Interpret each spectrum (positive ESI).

{"spectrumId": "F1", "precursorMz": 366.2099, "z": "1+", "peak_mz": [95.059,104.051,106.048,110.070,111.073,116.069,117.074,120.080,121.026,125.069,130.086,136.076,138.066,154.049,156.076,157.060,171.077,178.134,179.137,187.145,190.062,206.128,223.155,224.159,229.156,235.082,251.151,252.155], "RelativeIntensity": [8.0,2.5,1.6,100.0,6.4,23.7,3.7,4.9,1.9,2.7,2.2,2.3,6.3,2.8,2.3,2.0,5.5,29.7,5.0,1.7,2.3,5.5,53.9,5.6,2.5,4.1,23.9,2.4], "ion": ["C5H7N2+","","","C5H8N3+","","C5H10NO2+","","C8H10N+","","","","","C6H8N3O+","","","","C7H11N2O3+","","","","","C11H16N3O+","C11H19N4O+","","","C10H11N4O3+","C12H19N4O2+",""]}
Assignment: Ion C17H28N5O4+, likely [M+H]+ of C17H27N5O4; structure open. Class: Carboxylic acids and derivatives. (p = 0.98). Retention time: 115 s.
Structure candidates for C17H27N5O4 [M+H]+, most likely first: CC(C)CC(NC(=O)C(N)Cc1cnc[nH]1)C(=O)N1CCCC1C(=O)O, p=44%; CCC(C)C(NC(=O)C(N)Cc1cnc[nH]1)C(=O)N1CCCC1C(=O)O, p=16%; none of these, p=40%

{"spectrumId": "F2", "precursorMz": 415.2152, "z": "1+", "peak_mz": [98.095,102.053,110.071,116.070,127.085,129.101,130.048,132.100,141.101,142.084,149.023,155.080,159.077,187.072,197.129,202.089,211.106,213.087,213.123,219.111,243.134,244.135,256.127,284.124,285.127,302.136,318.166,415.218], "RelativeIntensity": [8.8,17.9,11.4,24.9,46.2,13.3,12.1,37.5,13.3,9.1,10.8,100.0,24.5,24.9,33.0,9.3,11.4,9.7,31.7,35.4,27.7,9.1,16.9,79.4,15.6,19.4,12.0,34.1], "ion": ["C6H12N+","","C5H8N3+","C5H10NO2+","C6H11N2O+","","","C6H14NO2+","C7H13N2O+","","C8H5O3+","C7H11N2O2+","C6H11N2O3+","C7H11N2O4+","","","C10H15N2O3+","C9H13N2O4+","C10H17N2O3+","C12H15N2O2+","","","C11H18N3O4+","","","","C13H24N3O6+ (C5H7NO lost)","precursor"]}
Assignment: Ion C18H31N4O7+, likely [M+H]+ of C18H30N4O7; structure open. Class: Polypeptides. (p = 0.96). Retention time: 149 s.
Structure candidates for C18H30N4O7 [M+H]+, most likely first: CC(C)CC(NC(=O)C(CCC(=O)O)NC(=O)CNC(=O)C1CCCN1)C(=O)O (in silico), p=6%; CCC(C)C(NC(=O)C(CCC(=O)O)NC(=O)CNC(=O)C1CCCN1)C(=O)O (in silico), p=5%; none of these, p=89%

{"spectrumId": "F3", "precursorMz": 546.2731, "z": "1+", "peak_mz": [102.054,110.070,116.070,130.049,141.065,148.060,159.076,185.165,187.071,188.075,197.126,211.108,213.124,213.160,215.139,229.117,229.155,247.129,248.131,254.147,272.161,300.156,301.158,360.212,371.228,399.224,400.226,546.277], "RelativeIntensity": [6.4,4.0,6.1,3.0,8.8,21.0,26.7,21.5,67.1,4.6,4.7,6.0,9.9,18.9,2.7,3.3,8.2,68.4,8.4,3.0,18.8,100.0,12.0,8.7,10.7,36.3,8.2,6.2], "ion": ["C4H8NO2+","C5H8N3+","C5H10NO2+","","C6H9N2O2+","","C6H11N2O3+","C10H21N2O+","C7H11N2O4+","","C10H17N2O2+","C10H15N2O3+","","","","","","","","","","","","","","","","precursor"]}
Assignment: Ion C23H40N5O10+, likely [M+H]+ of C23H39N5O10; structure open. (p = 0.97). Retention time: 207 s.

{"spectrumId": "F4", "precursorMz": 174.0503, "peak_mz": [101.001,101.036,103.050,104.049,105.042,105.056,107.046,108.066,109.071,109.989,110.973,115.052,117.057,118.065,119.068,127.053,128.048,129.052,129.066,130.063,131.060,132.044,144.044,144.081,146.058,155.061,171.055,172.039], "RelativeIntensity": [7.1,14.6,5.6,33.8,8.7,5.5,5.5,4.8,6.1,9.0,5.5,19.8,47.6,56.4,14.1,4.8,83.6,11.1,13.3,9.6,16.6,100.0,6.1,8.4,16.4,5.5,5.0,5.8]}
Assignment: No confident match or formula. Retention time: 214 s.

{"spectrumId": "F5", "precursorMz": 475.2358, "z": "1+", "peak_mz": [102.053,104.050,110.070,116.070,128.070,129.101,130.048,132.101,145.047,147.112,148.059,163.059,173.128,197.127,199.071,201.122,213.123,215.103,217.082,229.118,229.154,243.134,245.076,247.129,316.151,344.145,376.170,475.239], "RelativeIntensity": [48.3,16.4,24.9,100.0,17.2,34.6,21.8,18.0,26.1,16.4,38.9,35.8,17.8,22.0,20.5,31.5,47.9,52.4,55.3,19.7,28.7,49.4,57.5,17.2,25.1,23.4,17.5,20.8], "ion": ["","C7H6N+","C5H8N3+","C5H10NO2+","C6H10NO2+","","","C6H14NO2+","","C6H15N2O2+","C5H10NO4+","","C8H17N2O2+","C10H17N2O2+","C8H11N2O4+","C9H17N2O3+","C10H17N2O3+","C9H15N2O4+","C8H13N2O5+","C10H17N2O4+","C11H21N2O3+","C11H19N2O4+","","","","","C15H26N3O8+ (C5H9NO lost)","precursor"]}
Assignment: Ion C20H35N4O9+, likely [M+H]+ of C20H34N4O9; structure open. Class: Polypeptides. (p = 0.95). Retention time: 214 s.

{"spectrumId": "F6", "precursorMz": 259.1046, "z": "1+", "peak_mz": [103.053,105.043,106.064,116.069,120.080,121.064,121.083,130.064,130.086,199.123], "RelativeIntensity": [21.5,1.2,1.1,33.3,100.0,1.8,2.3,5.1,1.0,1.1], "ion": ["C8H7+","","","C5H10NO2+","C8H10N+","","","C9H8N+","",""]}
Assignment: Ion formula C14H15N2O3+; adduct and structure open. Class: Carboxylic acids and derivatives. (p = 0.98). Retention time: 226 s.

{"spectrumId": "F7", "precursorMz": 314.2035, "z": "1+", "peak_mz": [95.084,98.095,99.098,100.111,102.054,112.111,113.114,114.090,116.069,118.085,126.090,129.101,141.138,144.043,144.101,155.080,155.117,156.120,165.066,166.069,169.133,170.136,183.113,197.128,198.132,201.123,202.126,314.206], "RelativeIntensity": [2.5,41.3,2.3,1.4,2.4,69.9,5.6,1.5,4.8,4.7,2.4,1.5,16.1,2.0,2.9,1.4,95.5,7.8,5.9,2.1,25.5,2.8,1.7,14.6,2.7,100.0,9.6,1.9], "ion": ["","C6H12N+","","","","C7H14N+","","","C5H10NO2+","C5H12NO2+","","","C8H17N2+","","","","C8H15N2O+","","C8H9N2O2+","","C9H17N2O+","","","C10H17N2O2+","","C9H17N2O3+","","precursor"]}
Assignment: Ion C15H28N3O4+, likely [M+H]+ of C15H27N3O4; structure open. Class: Carboxylic acids and derivatives. (p = 0.72). Retention time: 264 s.

{"spectrumId": "F8", "precursorMz": 348.1518, "z": "1+", "peak_mz": [98.059,114.090,116.070,117.070,118.064,126.054,130.064,132.080,142.064,143.072,144.080,145.083,146.059,147.063,159.092,160.095,170.060,188.071,189.074,190.077,205.097], "RelativeIntensity": [1.3,1.7,7.2,1.1,10.2,1.5,4.6,7.5,2.9,1.8,11.4,1.2,47.3,4.1,24.0,2.3,4.7,100.0,11.2,1.1,7.6], "ion": ["","","C5H10NO2+","","C8H8N+","","C9H8N+","C9H10N+","","","C10H10N+","","C9H8NO+","","C10H11N2+","","C11H8NO+","C11H10NO2+","","","C11H13N2O2+"]}
Assignment: Ion C17H22N3O5+, likely [M+H]+ of C17H21N3O5; structure open. Class: Carboxylic acids and derivatives. (p = 0.99). Retention time: 277 s.

{"spectrumId": "F9", "precursorMz": 475.2150, "z": "1+", "peak_mz": [110.071,116.070,120.079,130.064,139.086,167.082,178.133,184.077,185.092,186.095,187.097,196.061,206.129,213.087,213.123,214.091,215.091,217.133,229.098,229.155,235.110,245.127,263.139,332.160,333.166,360.155,361.158,475.217], "RelativeIntensity": [2.2,22.6,4.9,1.2,1.3,3.6,2.5,3.2,100.0,10.5,1.3,1.4,1.4,49.6,8.4,4.8,1.5,2.6,3.3,1.7,1.2,1.8,2.8,12.4,2.0,10.0,2.8,3.6], "ion": ["","C5H10NO2+","C8H10N+","","","","","","C8H13N2O3+","","","","","C9H13N2O4+","C10H17N2O3+","","","","","","","","","","","C18H22N3O5+","","precursor"]}
Assignment: Ion C23H31N4O7+, likely [M+H]+ of C23H30N4O7; structure open. Class: Polypeptides. (p = 0.99). Retention time: 284 s.
Structure candidates for C23H30N4O7 [M+H]+, most likely first: NC(CC(=O)O)C(=O)N1CCCC1C(=O)NC(Cc1ccccc1)C(=O)N1CCCC1C(=O)O (in silico), p=13%; none of these, p=87%

{"spectrumId": "F10", "precursorMz": 445.3095, "z": "1+", "peak_mz": [97.074,98.082,99.090,100.075,100.093,116.069,128.069,128.106,141.113,142.097,156.101,167.154,187.110,195.150,212.176,213.122,237.170,254.197,255.182,269.185,367.270,368.271,409.292,410.296,427.302,428.305,429.308,445.313], "RelativeIntensity": [4.2,5.2,60.6,21.0,3.7,9.4,2.7,23.1,11.2,16.7,8.6,6.4,2.7,9.3,13.3,3.3,8.3,4.3,4.8,6.0,21.8,3.3,49.8,11.2,100.0,23.9,3.2,16.1], "ion": ["C5H9N2+","","C5H11N2+","C5H10NO+","","C5H10NO2+","","C7H14NO+","C6H13N4+","C6H12N3O+","C8H14NO2+","C10H19N2+","","C11H19N2O+","","","","C12H24N5O+","","C14H25N2O3+","C19H35N4O3+ (CH6N2O2 lost)","","C20H37N6O3+ (2 H2O lost)","","C20H39N6O4+ (H2O lost)","","","precursor"]}
Assignment: Ion formula C20H41N6O5+; adduct and structure open. Another ion of the same compound would help confirm this. (p = 0.96). Retention time: 292 s.

{"spectrumId": "F11", "precursorMz": 578.2773, "z": "1+", "peak_mz": [102.053,110.071,116.069,120.080,148.059,156.076,183.149,185.092,199.090,201.123,207.112,211.145,213.087,213.122,214.125,217.097,223.155,229.097,229.155,251.149,326.208,332.122,350.135,351.139,435.225,461.289,463.218,576.351], "RelativeIntensity": [11.9,36.1,100.0,68.9,9.3,12.9,31.9,9.7,13.0,16.4,15.9,16.5,12.6,73.4,10.6,19.2,28.1,11.6,18.3,31.4,13.8,21.3,41.6,9.0,14.5,9.4,12.0,16.2], "ion": ["C4H8NO2+","C5H8N3+","C5H10NO2+","C8H10N+","","C6H10N3O2+","C10H19N2O+","C8H13N2O3+","","C9H17N2O3+","C11H15N2O2+","","","C10H17N2O3+","","","","C13H13N2O2+","","","","","C16H20N3O6+","","","","C22H31N4O7+",""]}
Assignment: Ion C27H40N5O9+, likely [M+H]+ of C27H39N5O9; structure open. Class: Polypeptides. (p = 0.96). Retention time: 295 s.

{"spectrumId": "F12", "precursorMz": 431.2238, "z": "1+", "peak_mz": [99.090,102.054,110.070,113.070,116.070,120.080,128.106,129.101,130.050,130.063,141.102,142.098,144.044,148.059,156.138,169.097,173.127,184.133,192.102,207.114,213.124,237.162,247.127,285.180,287.082,288.085,409.294,427.301], "RelativeIntensity": [37.7,13.3,13.5,11.7,100.0,57.6,31.8,15.6,12.2,11.0,54.2,11.6,18.3,12.1,16.6,66.2,12.1,14.4,19.1,16.9,21.2,16.2,10.9,13.8,27.0,12.3,15.0,25.2], "ion": ["C5H11N2+","C4H8NO2+","C5H8N3+","C5H9N2O+","C5H10NO2+","C8H10N+","C7H14NO+","","C5H8NO3+","C9H8N+","C7H13N2O+","","C9H6NO+","C5H10NO4+","C9H18NO+","C8H13N2O2+","C8H17N2O2+","C10H18NO2+","C11H14NO2+","C16H15+","","C18H21+","C10H19N2O5+","","","","",""]}
Assignment: Ion C22H31N4O5+, likely [M+H]+ of C22H30N4O5; structure open. Class: Polypeptides. (p = 0.94). Retention time: 300 s.

{"spectrumId": "F13", "precursorMz": 360.0609, "z": "1+", "peak_mz": [95.084,110.070,114.090,116.071,120.080,128.070,129.102,130.064,144.044,160.022,161.025,170.060,172.022,177.050,208.063,211.032,213.049,213.125,239.028,240.032,241.043,242.045,257.198,267.022,296.047,314.060,342.053,343.058], "RelativeIntensity": [10.3,6.5,9.7,10.5,12.4,8.9,55.8,6.5,9.3,85.3,10.4,11.9,9.8,7.8,14.6,7.4,9.7,6.5,100.0,11.9,49.9,7.4,8.7,26.0,11.4,9.1,35.2,7.2], "ion": ["","C5H8N3+","","","C8H10N+","","","C9H8N+","C9H6NO+","","","","","","","","","","C13H7N2OS+","","C13H9N2OS+","","","","C15H10N3O2S+ (CH2O2 + H2O lost)","C15H12N3O3S+ (CH2O2 lost)","C16H12N3O4S+ (H2O lost)",""]}
Assignment: Ion C16H14N3O5S+, likely [M+H]+ of C16H13N3O5S; structure open. Class: Carboxylic acids and derivatives. (p = 0.95). Retention time: 330 s.
Structure candidates for C16H13N3O5S [M+H]+, most likely first: Indolokine A8, O=C(O)CNC(=O)C1=NC(C(=O)O)=C(c2c[nH]c3ccccc23)SC1, p=49%; none of these, p=51%

{"spectrumId": "F14", "precursorMz": 889.5884, "z": "1+", "peak_mz": [173.128,174.131,201.123,202.126,245.186,246.189,247.192,269.185,314.207,315.211,427.292,445.302,446.305,447.306], "RelativeIntensity": [24.7,2.6,43.9,4.1,100.0,11.6,1.1,1.6,28.1,5.3,2.5,74.3,15.2,1.9], "ion": ["C8H17N2O2+","","C9H17N2O3+","","","","","","","","","","",""]}
Assignment: Ion formula C42H81N8O12+; adduct and structure open. (p = 0.96). Retention time: 347 s.

{"spectrumId": "F15", "precursorMz": 427.2876, "z": "1+", "peak_mz": [95.059,102.056,112.086,114.090,116.070,128.106,129.101,130.064,130.085,139.086,142.086,143.088,173.128,174.056,185.164,196.131,201.123,213.160,220.167,225.171,227.175,235.106,249.092,255.172,257.196,276.710,326.244,327.248], "RelativeIntensity": [7.9,7.9,23.7,87.7,22.9,19.4,59.1,8.5,13.1,8.3,100.0,10.3,14.2,8.8,11.8,11.9,15.4,12.5,9.2,7.6,8.6,9.0,7.7,11.3,12.1,12.6,29.7,7.6], "ion": ["C5H7N2+","C4H8NO2+","C5H10N3+","C6H12NO+","C5H10NO2+","C7H14NO+","","C9H8N+","C6H12NO2+","C7H11N2O+","C7H12NO2+","","C8H17N2O2+","","C10H21N2O+","C11H18NO2+","C9H17N2O3+","C11H21N2O2+","C14H22NO+","C11H21N4O+","C12H23N2O2+","","","C18H23O+","C12H25N4O2+","","C17H32N3O3+",""]}
Assignment: Ion formula C21H39N4O5+; adduct and structure open. Another ion of the same compound would help confirm this. (p = 0.92). Retention time: 349 s.

{"spectrumId": "F16", "precursorMz": 459.3137, "z": "1+", "peak_mz": [98.095,101.069,101.104,102.053,114.090,115.087,116.069,120.082,129.102,130.086,130.106,142.086,142.121,143.118,147.114,187.144,188.072,188.146,199.179,213.121,215.139,245.186,246.189,257.197,328.222,434.835,435.331,456.242], "RelativeIntensity": [3.9,10.0,3.8,3.6,3.8,4.7,13.1,5.3,28.0,4.1,4.0,5.6,4.0,3.9,4.2,100.0,3.8,9.4,3.6,5.5,45.8,31.6,4.2,6.3,4.4,9.7,4.7,4.1], "ion": ["","C4H9N2O+","","","","C5H11N2O+","C5H10NO2+","C8H10N+","","C6H12NO2+","","C7H12NO2+","C8H16NO+","","","C9H19N2O2+","","","","C10H17N2O3+","C10H19N2O3+","C12H25N2O3+","","C12H25N4O2+","","","",""]}
Assignment: Ion C22H43N4O6+, likely [M+H]+ of C22H42N4O6; structure open. (p = 0.92). Retention time: 369 s.

{"spectrumId": "F17", "precursorMz": 546.3972, "z": "1+", "peak_mz": [102.054,114.090,129.100,142.086,143.090,174.054,185.165,186.168,196.132,213.122,213.160,214.162,235.181,236.183,257.195,284.233,295.203,296.204,312.228,313.231,314.232,326.244,425.312,426.315,427.317], "RelativeIntensity": [1.1,3.3,4.2,2.3,1.3,1.2,44.6,4.3,3.4,1.2,94.4,9.4,12.5,2.4,1.2,1.0,3.7,1.2,68.1,10.4,1.8,2.7,100.0,23.5,4.0], "ion": ["","","","","","","C10H21N2O+","","","","C11H21N2O2+","","C14H23N2O+","","","","","","","","","","","",""]}
Assignment: Ion C30H52N5O4+, likely [M+H]+ of C30H51N5O4; structure open. Class: Carboxylic acids and derivatives. (p = 0.99). Retention time: 419 s.
Structure candidates for C30H51N5O4 [M+H]+, most likely first: Rhabdopeptide K, CNC(C(=O)NC(C(=O)NC(C(=O)N(C)C(C(=O)NCCc1ccccc1)C(C)C)C(C)C)C(C)C)C(C)C, p=30%; CC(C)C(N)C(=O)N(C)C(C(=O)NC(C(=O)N(C)C(C(=O)NCCc1ccccc1)C(C)C)C(C)C)C(C)C (in silico), p=4%; none of these, p=66%

{"spectrumId": "F18", "precursorMz": 683.5005, "z": "1+", "peak_mz": [102.054,114.090,129.100,142.086,183.114,185.165,196.134,213.160,214.162,227.175,312.135,326.244,327.247,413.182,439.327,440.331,441.334,512.252,552.416,553.412], "RelativeIntensity": [1.2,1.5,2.9,2.6,1.0,7.6,10.8,19.4,1.7,2.1,1.0,100.0,16.9,1.9,29.0,6.0,1.5,1.1,4.1,1.0], "ion": ["","","","","","C10H21N2O+","C11H18NO2+","C11H21N2O2+","","","","","","","C23H43N4O4+","","","","C34H54N3O3+",""]}
Assignment: Ion C35H67N6O7+, likely [M+H]+ of C35H66N6O7; structure open. Class: Carboxylic acids and derivatives. (p = 0.99). Retention time: 427 s.
Structure candidates for C35H66N6O7 [M+H]+, most likely first: CNC(C(=O)NC(C(=O)N(C)C(C(=O)N(C)C(C(=O)N(C)C(C(=O)N(C)C(C(=O)O)C(C)C)C(C)C)C(C)C)C(C)C)C(C)C)C(C)C (in silico), p=19%; none of these, p=81%

{"spectrumId": "F19", "precursorMz": 613.4387, "z": "1+", "peak_mz": [100.111,101.114,114.090,128.107,130.064,142.086,174.053,185.164,186.168,196.134,199.181,200.183,210.149,213.159,214.163,227.175,241.191,274.192,326.243,340.259,341.262,342.266,413.183,453.343,454.345,455.348], "RelativeIntensity": [59.3,3.3,2.4,1.4,1.0,4.7,1.1,7.7,1.3,3.3,5.4,1.1,5.3,12.8,1.0,10.5,1.0,1.5,1.3,100.0,17.5,2.1,1.2,20.7,5.0,1.1], "ion": ["C6H14N+","","","","","C7H12NO2+","","C10H21N2O+","","","C11H23N2O+","","C12H20NO2+","C11H21N2O2+","","C12H23N2O2+","","","","","","","","","",""]}
Assignment: Ion C34H57N6O4+, likely [M+H]+ of C34H56N6O4; structure open. Class: Carboxylic acids and derivatives. (p = 0.99). Retention time: 446 s.
Structure candidates for C34H56N6O4 [M+H]+, most likely first: CC(C)C(NC(=O)C(C(C)C)N(C)C)C(=O)N(C)C(C(=O)N(C)C(C(=O)NCCc1c[nH]c2ccccc12)C(C)C)C(C)C (in silico), p=15%; none of these, p=85%

{"spectrumId": "F20", "precursorMz": 659.4801, "z": "1+", "peak_mz": [100.111,114.091,116.069,129.102,130.064,142.086,159.091,185.165,196.133,213.159,214.164,227.176,326.244,327.248,340.257,367.137,413.180,439.328,440.332,441.339,447.334,453.344,462.868,495.264,512.251,530.257,656.307,657.308], "RelativeIntensity": [4.8,4.2,6.2,8.2,5.8,5.8,6.5,8.8,18.8,19.1,4.2,6.9,100.0,15.7,4.9,4.0,5.6,70.7,25.2,3.9,3.9,3.7,3.4,4.5,3.5,4.4,11.4,9.0], "ion": ["C6H14N+","C6H12NO+","C5H10NO2+","","C9H8N+","C7H12NO2+","C10H11N2+","C10H21N2O+","C11H18NO2+","C11H21N2O2+","","","","","","","","","","","","","","","","","",""]}
Assignment: Ion C36H63N6O5+, likely [M+H]+ of C36H62N6O5; structure open. Class: Carboxylic acids and derivatives. (p = 0.92). Retention time: 450 s.
Structure candidates for C36H62N6O5 [M+H]+, most likely first: Rhabdopeptide M, CNC(C(=O)NC(C(=O)N(C)C(C(=O)N(C)C(C(=O)NC(C(=O)NCCc1ccccc1)C(C)C)C(C)C)C(C)C)C(C)C)C(C)C, p=24%; Rhabdopeptide N, CNC(C(=O)NC(C(=O)N(C)C(C(=O)NC(C(=O)N(C)C(C(=O)NCCc1ccccc1)C(C)C)C(C)C)C(C)C)C(C)C)C(C)C, p=4%; CC(C)C(N)C(=O)N(C)C(C(=O)N(C)C(C(=O)N(C)C(C(=O)NC(C(=O)NCCc1ccccc1)C(C)C)C(C)C)C(C)C)C(C)C (in silico), p=3%; none of these, p=69%

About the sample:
Sample origin: Photorhabdus or Xenorhabdus
Acquired on: impact
Preparation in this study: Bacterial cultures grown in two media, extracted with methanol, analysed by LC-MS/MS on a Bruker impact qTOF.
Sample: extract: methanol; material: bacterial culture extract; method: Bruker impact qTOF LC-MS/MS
Title: PhotoXeno Thai screen
Keywords: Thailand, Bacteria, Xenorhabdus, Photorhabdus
